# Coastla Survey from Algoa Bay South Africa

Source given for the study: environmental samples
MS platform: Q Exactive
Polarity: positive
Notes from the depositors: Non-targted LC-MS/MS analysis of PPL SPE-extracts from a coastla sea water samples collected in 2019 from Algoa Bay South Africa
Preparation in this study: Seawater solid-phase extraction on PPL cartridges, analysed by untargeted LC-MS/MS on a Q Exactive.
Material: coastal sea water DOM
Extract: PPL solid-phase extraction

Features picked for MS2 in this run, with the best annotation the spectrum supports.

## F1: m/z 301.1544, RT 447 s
81.0704 3 C6H9+
95.0859 3 C7H11+
119.0857 3 C9H11+
133.1018 3 C10H13+
145.1012 3 C11H13+
171.1163 3 C13H15+
241.0983 12 C14H13N2O2+ (C3H8O lost)
242.1050 8 C14H14N2O2+•
253.0965 4
257.1284 11 C15H17N2O2+ (C2H4O lost)
283.1430 8
283.1706 3
286.1311 15 C16H18N2O3+•
301.1542 100 C17H21N2O3+ (precursor)
Call: Likely formula C17H20N2O3 ([M+H]+, ion C17H21N2O3+). Confidence 0.76.

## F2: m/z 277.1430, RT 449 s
81.0704 18 C6H9+
123.0805 19 C8H11O+
149.0958 20 C10H13O+
151.0753 18 C9H11O2+
171.1164 23 C13H15+
189.0906 17 C12H13O2+ (C4H8O2 lost)
199.1124 19 C14H15O+ (C2H6O3 lost)
203.1061 19 C13H15O2+ (C3H6O2 lost)
213.1276 22 C15H17O+ (CH2O2 + H2O lost)
217.1224 44 C14H17O2+ (C2H4O2 lost)
231.1379 69 C15H19O2+ (CH2O2 lost)
241.1211 20
259.1333 92 C16H19O3+ (H2O lost)
277.1427 100 C16H21O4+ (precursor)
Call: Level 3: related to the [M+H-H2O]+ ion of artemisinin, CC1CCC2C(C)C(=O)OC3OC4(C)CCC1C32OO4, with +C (+12.0000 Da). That gives C16H21O4+. Treat the relationship as a lead only.

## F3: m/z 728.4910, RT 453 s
86.0970 97 C5H12N+
143.1179 14 C7H15N2O+
171.1128 12 C8H15N2O2+
185.1285 13 C9H17N2O2+
187.1441 87 C9H19N2O2+
199.1804 20 C11H23N2O+
215.1390 100 C10H19N2O3+
227.1753 19 C12H23N2O2+
268.1653 13 C13H22N3O3+
283.2016 13 C15H27N2O3+
310.2122 19
328.2229 55 C16H30N3O4+
441.3071 15
593.4017 14 C30H53N6O6+
Call: Likely formula C35H65N7O9 ([M+H]+, ion C35H66N7O9+). Class: Carboxylic acids and derivatives. Confidence 0.99.

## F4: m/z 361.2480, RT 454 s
101.0350 43 C3H5N2O2+
119.0858 7 C9H11+
173.1325 6 C13H17+
177.0910 14 C11H13O2+
241.1952 16 C18H25+
243.2108 7 C18H27+
261.2210 12 C18H29O+
265.1951 9 C20H25+ (CH8N2O3 lost)
283.2052 9
300.2324 11 C20H30NO+ (CH3NO2 lost)
301.2158 17
318.2426 83 C20H32NO2+ (HNCO lost)
344.2220 38 C21H30NO3+ (NH3 lost)
361.2476 100 C21H33N2O3+ (precursor)
Call: Likely formula C21H32N2O3 ([M+H]+, ion C21H33N2O3+). Confidence 0.72.

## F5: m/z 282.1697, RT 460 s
85.0654 14 C5H9O+
113.0600 4
120.0810 3
129.0911 19 C7H13O2+
138.0914 55 C8H12NO+
162.0912 10 C10H12NO+
180.1017 12 C10H14NO2+
198.1124 11 C10H16NO3+ (C5H8O lost)
205.1460 3
222.1488 30 C13H20NO2+ (C2H4O2 lost)
247.1328 4 C15H19O3+ (H2O + NH3 lost)
264.1593 100 C15H22NO3+ (H2O lost)
265.1432 3
282.1699 22 C15H24NO4+ (precursor)
Call: Likely formula C15H23NO4 ([M+H]+, ion C15H24NO4+). Confidence 0.97.

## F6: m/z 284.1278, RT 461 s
91.0547 100 C7H7+
94.0656 14 C6H8N+
103.0546 29 C8H7+
107.0495 30 C7H7O+
115.0547 15 C9H7+
131.0492 92 C9H7O+
136.0757 20 C8H10NO+
165.0696 13 C13H9+
166.0776 27 C13H10+•
179.0855 26 C14H11+
181.1011 84 C14H13+
224.1067 16 C15H14NO+ (C2H4O2 lost)
242.1164 14
266.1644 25
Call: Likely formula C17H17NO3 ([M+H]+, ion C17H18NO3+). Confidence 0.93.

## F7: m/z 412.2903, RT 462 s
81.0705 5 C6H9+
83.0497 5 C5H7O+
87.0446 100 C4H7O2+
95.0861 5 C7H11+
97.0651 7 C6H9O+
107.0861 6 C8H11+
109.0648 7 C7H9O+
117.0913 68 C6H13O2+
121.1013 8 C9H13+
123.0808 5 C8H11O+
154.1596 5 C10H20N+
175.1329 25 C9H19O3+
233.1750 9 C12H25O4+
377.1953 7
Call: Likely formula C19H38O8 ([M+NH4]+, ion C19H42NO8+). Confidence 0.91.
Candidates for C19H38O8 [M+NH4]+, with the chance of each: CC(O)COC(C)COC(C)COC(C)COC(C)COC(C)COC=O (in silico) (14%); CC(COC(C)COC(C)COC(C)COC(C)COC(C)CO)OC=O (in silico) (6%); not listed (80%)

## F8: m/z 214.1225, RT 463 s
118.0653 2 C8H8N+ (C6H8O lost)
130.0650 3 C9H8N+ (C5H8O lost)
146.0600 23 C9H8NO+ (C5H8 lost)
157.0885 1
158.0597 2 C10H8NO+ (C4H8 lost)
170.0969 2 C12H12N+ (C2H4O lost)
172.0755 3 C11H10NO+ (C3H6 lost)
172.1120 19 C12H14N+ (C2H2O lost)
186.0912 1 C12H12NO+ (C2H4 lost)
196.1120 6 C14H14N+ (H2O lost)
197.0597 2
198.9822 2
212.1070 3
214.1225 100 C14H16NO+ (precursor)
Call: Composition C14H16NO+; not identified further. Confidence 0.99.

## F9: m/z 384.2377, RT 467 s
91.0547 52 C7H7+
93.0703 48 C7H9+
105.0703 100 C8H9+
119.0857 54 C9H11+
133.1012 65 C10H13+
143.0856 79 C11H11+
147.1167 90 C11H15+
159.1167 43 C12H15+
183.1167 65 C14H15+
185.1325 60 C14H17+
225.1636 80 C17H21+
249.1638 51 C19H21+
261.1848 42 C17H25O2+
267.1744 58 C19H23O+
Call: Likely formula C20H30O6 ([M+NH4]+, ion C20H34NO6+). Confidence 0.98.
Candidates for C20H30O6 [M+NH4]+, with the chance of each: CC1CCC2(C)C(CC(O)C(O)C23CO3)C1(C)CCC1=CC(O)OC1=O (25%); not listed (75%)

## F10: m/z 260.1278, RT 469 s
130.0652 6 C9H8N+
148.0757 3
158.0600 25 C10H8NO+
172.0756 18 C11H10NO+ (C4H8O2 lost)
186.1278 5 C13H16N+ (C2H2O3 lost)
200.1069 7 C13H14NO+ (C2H4O2 lost)
204.0655 4 C11H10NO3+ (C4H8 lost)
214.1226 100 C14H16NO+ (CH2O2 lost)
242.1174 8 C15H16NO2+ (H2O lost)
Call: Likely formula C15H17NO3 ([M+H]+, ion C15H18NO3+). Confidence 0.95.

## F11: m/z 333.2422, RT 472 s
95.0860 34 C7H11+
105.0703 21 C8H9+
107.0859 31 C8H11+
111.0808 36 C7H11O+
119.0858 29 C9H11+
121.1014 34 C9H13+
133.1012 27 C10H13+
139.0753 39 C8H11O2+
145.1010 23 C11H13+
159.1168 21 C12H15+
173.1327 30 C13H17+
187.1480 44 C14H19+
189.1638 100 C14H21+
315.2322 73 C21H31O2+ (H2O lost)
Call: Composition C21H33O3+; not identified further. Confidence 1.00.
Candidates for C21H32O3 [M+H]+, with the chance of each: oxymetholone, CC12CC(=CO)C(=O)CC1CCC1C2CCC2(C)C1CCC2(C)O (17%); C=C1OCC(O)C1=CCC1C(=C)CCC2C(C)C(C)(O)CCC12C (12%); 5beta-dihydrodeoxycorticosterone, CC12CCC(=O)CC1CCC1C2CCC2(C)C(C(=O)CO)CCC12 (8%); CC(=O)C12OC1CC1C3CCC4CC(O)CCC4(C)C3CCC12C (3%); Alfaxalone, CC(=O)C1CCC2C3CCC4CC(O)CCC4(C)C3C(=O)CC12C (3%); not listed (57%)

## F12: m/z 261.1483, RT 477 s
119.0859 19 C9H11+
145.1009 23 C11H13+
159.0804 22 C11H11O+
159.1166 16 C12H15+
161.0963 16 C11H13O+
173.0963 22 C12H13O+ (C4H8O2 lost)
173.1326 36 C13H17+ (C3H4O3 lost)
187.1113 15 C13H15O+ (C3H6O2 lost)
201.1273 27 C14H17O+ (C2H4O2 lost)
205.0861 18
215.1090 16
215.1432 65 C15H19O+ (CH2O2 lost)
243.1380 59 C16H19O2+ (H2O lost)
261.1486 100 C16H21O3+ (precursor)
Call: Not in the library, but it fragments like parthenolide (C=C1C(=O)OC2C1CCC(C)=CCCC1(C)OC21) offset by +12.0000 = +C. Formula C16H20O3, [M+H]+. Treat the relationship as a lead only.

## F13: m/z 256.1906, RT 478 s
164.1070 10
206.1539 41 C13H20NO+ (CH6O2 lost)
224.1645 100 C13H22NO2+ (CH4O lost)
Call: Likely formula C14H25NO3 ([M+H]+, ion C14H26NO3+). Confidence 0.96.

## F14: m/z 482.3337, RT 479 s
86.0970 46 C5H12N+
143.1179 56 C7H15N2O+
171.1128 64 C8H15N2O2+
171.1492 97 C9H19N2O+
185.1286 67 C9H17N2O2+
185.1647 44 C10H21N2O+
199.1440 78 C10H19N2O2+
213.1598 71 C11H21N2O2+
225.1600 34 C12H21N2O2+
239.1754 32 C13H23N2O2+
270.1811 65 C13H24N3O3+
284.1967 100 C14H26N3O3+
355.2704 42 C18H35N4O3+
383.2649 77 C19H35N4O4+ (C5H9NO lost)
Call: Likely formula C24H43N5O5 ([M+H]+, ion C24H44N5O5+). Class: Carboxylic acids and derivatives. Confidence 0.99.

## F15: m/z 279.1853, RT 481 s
208.0994 14 C14H12N2+•
221.1072 24 C15H13N2+ (C4H10 lost)
233.1535 4
236.1307 100 C16H16N2+•
237.1384 96 C16H17N2+ (C3H6 lost)
261.1480 4
279.1853 37 C19H23N2+ (precursor)
Call: Likely formula C19H22N2 ([M+H]+, ion C19H23N2+). Confidence 0.91.
Candidates for C19H22N2 [M+H]+, with the chance of each: CCN(c1ccc(-c2cc3ccccc3[nH]2)cc1)C(C)C (in silico) (10%); not listed (90%)

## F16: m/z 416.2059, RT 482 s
99.0445 30 C5H7O2+
133.1013 59 C10H13+
147.1167 26 C11H15+
161.0959 31 C11H13O+
175.1117 84 C12H15O+
179.1066 27 C11H15O2+
193.1223 98 C12H17O2+
303.1379 37 C21H19O2+
321.1479 32
345.1482 68 C23H21O3+ (H9NO3 lost)
363.1591 100 C23H23O4+ (2 H2O + NH3 lost)
381.1697 94 C23H25O5+ (H2O + NH3 lost)
399.1803 57 C23H27O6+ (NH3 lost)
416.2117 27 C23H30NO6+ (precursor)
Call: Composition C23H30NO6+; not identified further. Confidence 0.97.

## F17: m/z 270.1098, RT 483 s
95.0859 4 C7H11+
105.0703 3
133.1007 3
147.1171 3
202.1226 72 C13H16NO+ (CHNaO2 lost)
207.1378 3
224.1046 6 C13H15NNaO+ (CH2O2 lost)
235.1318 2
235.1693 3
242.1152 13 C13H17NNaO2+ (CO lost)
270.1101 100 C14H17NNaO3+ (precursor)
Call: Likely formula C14H17NO3 ([M+Na]+, ion C14H17NNaO3+). Confidence 0.98.

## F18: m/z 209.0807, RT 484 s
91.0547 4 C7H7+
107.0859 4 C8H11+
120.0571 4 C8H8O+•
133.1013 4
137.0597 4 C8H9O2+ (C3H4O2 lost)
148.0517 5 C9H8O2+•
153.0544 3 C8H9O3+ (C3H4O lost)
165.0546 10 C9H9O3+ (C2H4O lost)
166.0625 13 C9H10O3+•
173.1326 3
176.0468 4 C10H8O3+•
181.0495 17 C9H9O4+ (C2H4 lost)
194.0573 15 C10H10O4+•
209.0810 100 C11H13O4+ (precursor)
Call: Composition C11H13O4+; not identified further. Confidence 1.00.

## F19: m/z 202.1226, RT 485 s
105.0703 2 C8H9+ (C5H7NO lost)
106.0655 2 C7H8N+ (C6H8O lost)
117.0702 2 C9H9+ (C4H7NO lost)
129.0699 3 C10H9+ (C3H7NO lost)
134.0601 4 C8H8NO+ (C5H8 lost)
144.0807 3 C10H10N+ (C3H6O lost)
146.0597 2 C9H8NO+ (C4H8 lost)
146.1046 2
157.1012 2 C12H13+ (CH3NO lost)
158.0965 3 C11H12N+ (C2H4O lost)
159.1044 6 C11H13N+•
174.1278 21 C12H16N+ (CO lost)
175.0319 2
202.1227 100 C13H16NO+ (precursor)
Call: Composition C13H16NO+; not identified further. Confidence 0.98.

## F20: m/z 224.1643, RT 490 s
136.0757 3
150.0913 3 C9H12NO+ (C4H10O lost)
152.1070 5 C9H14NO+ (C4H8O lost)
163.0992 4
164.1069 28 C10H14NO+ (C3H8O lost)
178.1226 5 C11H16NO+ (C2H6O lost)
206.1539 83 C13H20NO+ (H2O lost)
224.1644 100 C13H22NO2+ (precursor)
Call: Likely formula C13H21NO2 ([M+H]+, ion C13H22NO2+). Confidence 0.85.

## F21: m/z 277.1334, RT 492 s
95.0859 3
99.0808 3
107.0859 3
117.0702 5 C9H9+
144.0809 8 C10H10N+
171.0918 23 C11H11N2+
171.1143 3
182.0602 3
197.0710 3
199.0866 79 C12H11N2O+ (C6H6 lost)
217.1218 4
231.1375 4
259.1328 5
277.1335 100 C18H17N2O+ (precursor)
Call: Composition C18H17N2O+; not identified further. Confidence 0.93.

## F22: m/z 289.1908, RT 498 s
84.0449 5
90.9771 4
95.0860 33 C7H11+
130.0652 5 C9H8N+
132.0809 9 C9H10N+
159.0917 83 C10H11N2+
160.0756 100 C10H10NO+
177.1023 55 C10H13N2O+
271.1811 16 C17H23N2O+ (H2O lost)
289.1874 18
Call: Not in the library, but it fragments like Trp-C7:0 (CCCCCCC(=O)NC(Cc1c[nH]c2ccccc12)C(=O)O) offset by -27.9949 = -CO. So [M+H]+ of C17H24N2O2. Treat the relationship as a lead only.

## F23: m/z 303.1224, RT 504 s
111.0808 42 C7H11O+
133.1011 8 C10H13+
137.0597 10 C8H9O2+
145.1015 8 C11H13+
159.1169 8 C12H15+
165.0549 19 C9H9O3+
191.0336 16 C10H7O4+
209.0444 100 C10H9O5+ (C7H10 lost)
243.1374 8
257.1208 8
275.1281 40 C16H19O4+ (CO lost)
285.1489 14
285.1858 8
303.1229 69 C17H19O5+ (precursor)
Call: Composition C17H19O5+; not identified further. Confidence 0.99.

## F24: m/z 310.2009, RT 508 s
81.0704 5 C6H9+
85.0653 22 C5H9O+
129.0912 20 C7H13O2+
137.0595 4 C8H9O2+
139.0751 4 C8H11O2+
164.1070 11 C10H14NO+
180.1386 10 C11H18NO+
190.1226 12 C12H16NO+
208.1331 70 C12H18NO2+
226.1436 26 C12H20NO3+ (C5H8O lost)
241.9628 9
264.1957 21 C16H26NO2+ (CH2O2 lost)
292.1905 100 C17H26NO3+ (H2O lost)
310.2017 60 C17H28NO4+ (precursor)
Call: Composition C17H28NO4+; not identified further. Confidence 0.99.

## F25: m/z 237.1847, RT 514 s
95.0861 5 C7H11+
107.0858 5 C8H11+
109.0651 4 C7H9O+
121.1014 5 C9H13+
135.1171 4 C10H15+
159.1169 4 C12H15+ (C3H10O2 lost)
163.1118 5 C11H15O+ (C4H10O lost)
177.1279 5 C12H17O+ (C3H8O lost)
177.1638 17 C13H21+ (C2H4O2 lost)
179.1430 100 C12H19O+ (C3H6O lost)
191.1794 5 C14H23+ (CH2O2 lost)
201.1637 10 C15H21+ (2 H2O lost)
219.1742 7 C15H23O+ (H2O lost)
237.1847 9 C15H25O2+ (precursor)
Call: Composition C15H25O2+; not identified further. Confidence 1.00.

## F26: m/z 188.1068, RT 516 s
91.0548 1 C7H7+ (C5H7NO lost)
104.0499 5 C7H6N+ (C5H8O lost)
105.0700 1
117.0572 1
118.0655 3 C8H8N+ (C4H6O lost)
128.0623 7 C10H8+•
130.0652 7 C9H8N+ (C3H6O lost)
131.0730 2
132.0804 1
143.0853 1 C11H11+ (CH3NO lost)
144.0807 3 C10H10N+ (C2H4O lost)
145.0886 15 C10H11N+•
160.1120 21 C11H14N+ (CO lost)
188.1069 100 C12H14NO+ (precursor)
Call: Composition C12H14NO+; not identified further. Confidence 0.98.

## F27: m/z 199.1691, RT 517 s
79.0549 13 C6H7+
81.0705 100 C6H9+
83.0861 20 C6H11+
85.0654 11 C5H9O+
93.0704 30 C7H9+
95.0860 33 C7H11+
99.0808 10 C6H11O+
107.0859 47 C8H11+ (C4H12O2 lost)
121.1014 31 C9H13+ (C3H10O2 lost)
123.1170 32 C9H15+ (C3H8O2 lost)
135.1169 11 C10H15+ (C2H8O2 lost)
157.1012 9
163.1481 36 C12H19+ (2 H2O lost)
199.1689 99 C12H23O2+ (precursor)
Call: Composition C12H23O2+; not identified further. Confidence 1.00.

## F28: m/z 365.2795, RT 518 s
95.0860 8 C7H11+
107.0857 9 C8H11+
109.1015 9 C8H13+
121.1012 9 C9H13+
163.1479 7 C12H19+
245.2261 17 C18H29+
257.2261 15 C19H29+
269.2262 42 C20H29+ (CH8N2O3 lost)
286.2529 9 C20H32N+ (CH5NO3 lost)
287.2366 26 C20H31O+ (CH6N2O2 lost)
304.2631 72 C20H34NO+ (CH3NO2 lost)
330.2411 10
347.2690 56 C21H35N2O2+ (H2O lost)
365.2790 100 C21H37N2O3+ (precursor)
Call: Likely formula C21H36N2O3 ([M+H]+, ion C21H37N2O3+). Confidence 0.83.

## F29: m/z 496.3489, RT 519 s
86.0969 100 C5H12N+
143.1178 42 C7H15N2O+
171.1127 52 C8H15N2O2+
185.1284 56 C9H17N2O2+
185.1646 47 C10H21N2O+
199.1803 31 C11H23N2O+
213.1596 37 C11H21N2O2+
227.1752 43 C12H23N2O2+
239.1753 30 C13H23N2O2+
270.1808 42 C13H24N3O3+
284.1965 50 C14H26N3O3+
298.2120 28
383.2649 43 C19H35N4O4+
397.2801 28
Call: Likely formula C25H45N5O5 ([M+H]+, ion C25H46N5O5+). Confidence 1.00.

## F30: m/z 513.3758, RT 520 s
86.0970 100 C5H12N+
143.1178 38 C7H15N2O+
171.1131 60 C8H15N2O2+
185.1282 60 C9H17N2O2+
185.1645 48 C10H21N2O+
213.1597 48 C11H21N2O2+
227.1754 53 C12H23N2O2+
239.1754 43 C13H23N2O2+
270.1811 60 C13H24N3O3+
284.1970 71 C14H26N3O3+
298.2123 35 C15H28N3O3+
383.2656 81 C19H35N4O4+
397.2800 48
496.3492 81 C25H46N5O5+ (NH3 lost)
Call: Likely formula C25H45N5O5 ([M+NH4]+, ion C25H49N6O5+). Class: Carboxylic acids and derivatives. Confidence 0.99.

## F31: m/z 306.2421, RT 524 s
81.0705 32 C6H9+
95.0859 26 C7H11+
109.1015 17 C8H13+
121.1014 16 C9H13+
133.1009 16 C10H13+
135.1169 45 C10H15+
147.1166 15 C11H15+
149.1325 29 C11H17+
161.1324 19 C12H17+
231.2106 100 C17H27+ (C2H5NO2 lost)
233.2263 49 C17H29+ (C2H3NO2 lost)
243.2106 18 C18H27+ (CH5NO2 lost)
260.2370 48 C18H30N+ (CH2O2 lost)
306.2427 86 C19H32NO2+ (precursor)
Call: Composition C19H32NO2+; not identified further. Confidence 1.00.

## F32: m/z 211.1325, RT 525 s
81.0704 4
95.0860 5 C7H11+
105.0701 4 C8H9+
107.0858 4
109.0652 5 C7H9O+
109.1012 4
119.0860 4
123.0806 5 C8H11O+ (C4H8O2 lost)
133.1013 7 C10H13+ (C2H6O3 lost)
147.1169 5 C11H15+ (CH2O2 + H2O lost)
151.1118 100 C10H15O+ (C2H4O2 lost)
165.1274 12 C11H17O+ (CH2O2 lost)
193.1223 7 C12H17O2+ (H2O lost)
211.1329 17 C12H19O3+ (precursor)
Call: Likely formula C12H18O3 ([M+H]+, ion C12H19O3+). Confidence 0.90.
Candidates for C12H18O3 [M+H]+, with the chance of each: Jasmonic acid, CCC=CCC1C(=O)CCC1CC(=O)O (21%); CCCc1oc(CCC(=O)O)c(C)c1C (in silico) (9%); not listed (70%)

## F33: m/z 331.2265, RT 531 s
95.0860 33 C7H11+
107.0857 33 C8H11+
119.0857 26 C9H11+
121.1015 28 C9H13+
145.1012 31 C11H13+
157.1010 27 C12H13+
159.1166 34 C12H15+
187.1480 65 C14H19+
197.1323 32 C15H17+
253.1948 100 C19H25+ (C2H6O3 lost)
271.2057 47 C19H27O+ (C2H4O2 lost)
313.1799 51
313.2169 48 C21H29O2+ (H2O lost)
331.2238 38 C21H31O3+ (precursor)
Call: Composition C21H31O3+; not identified further. Confidence 1.00.
